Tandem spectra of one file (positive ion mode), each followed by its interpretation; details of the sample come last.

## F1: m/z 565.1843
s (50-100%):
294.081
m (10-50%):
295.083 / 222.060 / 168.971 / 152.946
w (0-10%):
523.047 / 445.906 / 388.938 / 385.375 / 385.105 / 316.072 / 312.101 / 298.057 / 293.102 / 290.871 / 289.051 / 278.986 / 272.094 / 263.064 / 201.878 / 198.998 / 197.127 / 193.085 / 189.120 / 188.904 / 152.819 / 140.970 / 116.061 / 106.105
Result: [2M+Na]+ of C14H13N3O3: Ftivazide, COc1cc(C=NNC(=O)c2ccncc2)ccc1O, or an isomer much like it. Class: Phenols. This ion alone may not settle the call. Retention time: 187 s.

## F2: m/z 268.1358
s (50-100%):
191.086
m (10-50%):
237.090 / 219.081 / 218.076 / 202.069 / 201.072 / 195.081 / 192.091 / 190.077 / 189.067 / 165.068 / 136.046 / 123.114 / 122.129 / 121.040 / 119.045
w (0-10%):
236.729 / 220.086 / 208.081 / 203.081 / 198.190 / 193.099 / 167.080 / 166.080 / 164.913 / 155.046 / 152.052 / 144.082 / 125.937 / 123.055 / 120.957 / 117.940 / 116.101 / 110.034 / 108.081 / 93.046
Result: Ion formula C17H18NO2+; adduct and structure open. Class: Aporphines. Retention time: 187 s.
Annotated peaks: 108.081 C7H10N+ | 165.068 C13H9+ | 191.086 C15H11+ | 193.099 C15H13+ | 195.081 C14H11O+ | 219.081 C16H11O+ | 237.090 C16H13O2+

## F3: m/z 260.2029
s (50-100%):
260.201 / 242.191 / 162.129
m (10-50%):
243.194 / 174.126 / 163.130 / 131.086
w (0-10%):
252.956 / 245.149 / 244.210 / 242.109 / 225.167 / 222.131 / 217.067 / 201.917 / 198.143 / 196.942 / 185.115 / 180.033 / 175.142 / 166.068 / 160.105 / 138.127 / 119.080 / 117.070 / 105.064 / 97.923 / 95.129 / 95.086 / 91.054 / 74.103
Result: Vesamicol, OC1CCCCC1N1CCC(c2ccccc2)CC1; C17H25NO, [M+H]+. No standard was run. Class: Piperidines. Retention time: 202 s.
Structure candidates for C17H25NO [M+H]+, most likely first: Vesamicol, OC1CCCCC1N1CCC(c2ccccc2)CC1, p=0.93 | none of these, p=0.07
Annotated peaks: 91.054 C7H7+ benzyl/tropylium | 95.086 C7H11+ | 117.070 C9H9+ | 131.086 C10H11+ | 138.127 C9H16N+ | 162.129 C11H16N+ (piece *N1CCC(c2ccccc2)CC1) | 174.126 C12H16N+ | 242.191 C17H24N+ | 260.201 C17H26NO+ precursor

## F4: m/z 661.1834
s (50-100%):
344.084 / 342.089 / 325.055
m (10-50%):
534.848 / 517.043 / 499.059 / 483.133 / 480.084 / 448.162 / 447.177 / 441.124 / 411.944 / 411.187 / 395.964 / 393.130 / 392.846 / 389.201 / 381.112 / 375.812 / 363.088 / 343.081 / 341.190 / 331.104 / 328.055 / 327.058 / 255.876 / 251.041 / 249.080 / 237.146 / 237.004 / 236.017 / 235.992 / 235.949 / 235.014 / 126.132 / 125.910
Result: Benzamil, N=C(NCc1ccccc1)NC(=O)c1nc(Cl)c(N)nc1N; C13H14ClN7O, [2M+Na]+. No standard was run. Class: Diazines. This ion alone may not settle the call. Retention time: 214 s.
Annotated peaks: 517.043 C20H12Cl2N10NaO2+

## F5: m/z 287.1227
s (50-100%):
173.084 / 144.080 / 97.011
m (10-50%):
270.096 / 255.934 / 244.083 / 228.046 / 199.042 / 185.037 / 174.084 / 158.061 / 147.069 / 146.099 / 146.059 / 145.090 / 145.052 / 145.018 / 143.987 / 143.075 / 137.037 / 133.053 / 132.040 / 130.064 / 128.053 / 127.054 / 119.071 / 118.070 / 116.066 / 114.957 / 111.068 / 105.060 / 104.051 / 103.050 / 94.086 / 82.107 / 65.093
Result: 1-[5-(thiophen-2-ylmethoxy)-1H-indol-3-yl]propan-2-amine, CC(N)Cc1c[nH]c2ccc(OCc3cccs3)cc12; C16H18N2OS, [M+H]+. No standard was run. Class: Indoles and derivatives. Retention time: 232 s.
Structure candidates for C16H18N2OS [M+H]+, most likely first: 1-[5-(thiophen-2-ylmethoxy)-1H-indol-3-yl]propan-2-amine, CC(N)Cc1c[nH]c2ccc(OCc3cccs3)cc12, p=0.97 | none of these, p=0.03
Annotated peaks: 97.011 C5H5S+ (piece *Cc1cccs1) | 118.070 C5H12NS+ | 127.054 C10H7+ | 128.053 C6H10NS+ | 130.064 C9H8N+ indolylmethyl (quinolinium) | 144.080 C10H10N+ | 146.059 C9H8NO+ | 158.061 C10H8NO+ | 228.046 C13H10NOS+ (piece *c1c[nH]c2ccc(OCc3cccs3)cc12) | 270.096 C16H16NOS+

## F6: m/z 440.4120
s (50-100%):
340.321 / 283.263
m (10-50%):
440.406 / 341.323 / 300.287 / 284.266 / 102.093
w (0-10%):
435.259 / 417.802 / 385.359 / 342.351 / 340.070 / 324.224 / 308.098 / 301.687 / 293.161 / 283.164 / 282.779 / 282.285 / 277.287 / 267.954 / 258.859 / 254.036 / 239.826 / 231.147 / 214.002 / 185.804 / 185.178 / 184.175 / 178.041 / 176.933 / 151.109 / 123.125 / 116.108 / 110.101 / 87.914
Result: Ion C27H54NO3+, likely [M+H]+ of C27H53NO3; structure open. Class: Fatty Acyls. Retention time: 358 s.
Structure candidates for C27H53NO3 [M+H]+, most likely first: CCCCCCCCCCCCCCCC(=O)OCCN1C(C)(C)CC(O)CC1(C)C (in silico), p=0.21 | none of these, p=0.79
Annotated peaks: 102.093 C5H12NO+ | 116.108 C6H14NO+ | 277.287 C20H37+ | 283.263 C18H35O2+ | 300.287 C18H38NO2+ | 340.321 C21H42NO2+ | 440.406 C27H54NO3+ precursor

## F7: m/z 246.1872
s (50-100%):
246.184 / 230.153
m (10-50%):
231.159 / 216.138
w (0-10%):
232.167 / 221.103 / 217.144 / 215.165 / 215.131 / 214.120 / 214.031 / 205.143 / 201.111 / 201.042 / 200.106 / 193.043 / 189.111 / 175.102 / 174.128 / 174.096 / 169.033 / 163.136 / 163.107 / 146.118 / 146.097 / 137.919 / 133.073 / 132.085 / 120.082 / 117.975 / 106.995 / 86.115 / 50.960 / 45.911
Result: Ion C16H24NO+, likely [M+H]+ of C16H23NO; structure open. Retention time: 388 s.
Structure candidates for C16H23NO [M+H]+, most likely first: 5,7-ditert-butyl-2-methyl-1,3-benzoxazole, Cc1nc2cc(C(C)(C)C)cc(C(C)(C)C)c2o1, p=0.33 | 6,8-ditert-butyl-2H-pyrano[2,3-c]pyridine, CC(C)(C)c1cc2c(c(C(C)(C)C)n1)OCC=C2, p=0.04 | none of these, p=0.63
Annotated peaks: 174.128 C12H16N+ | 216.138 C14H18NO+ | 230.153 C15H20NO+ | 232.167 C15H22NO+ | 246.184 C16H24NO+ precursor

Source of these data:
MS platform: maXis
Study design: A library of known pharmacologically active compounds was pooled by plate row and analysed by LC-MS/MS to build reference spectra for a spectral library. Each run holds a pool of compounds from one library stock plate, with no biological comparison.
Sample metadata: dose: 10 µM; run type: standard; extract: methanol
Study: NIH Pharmacologically Active Library
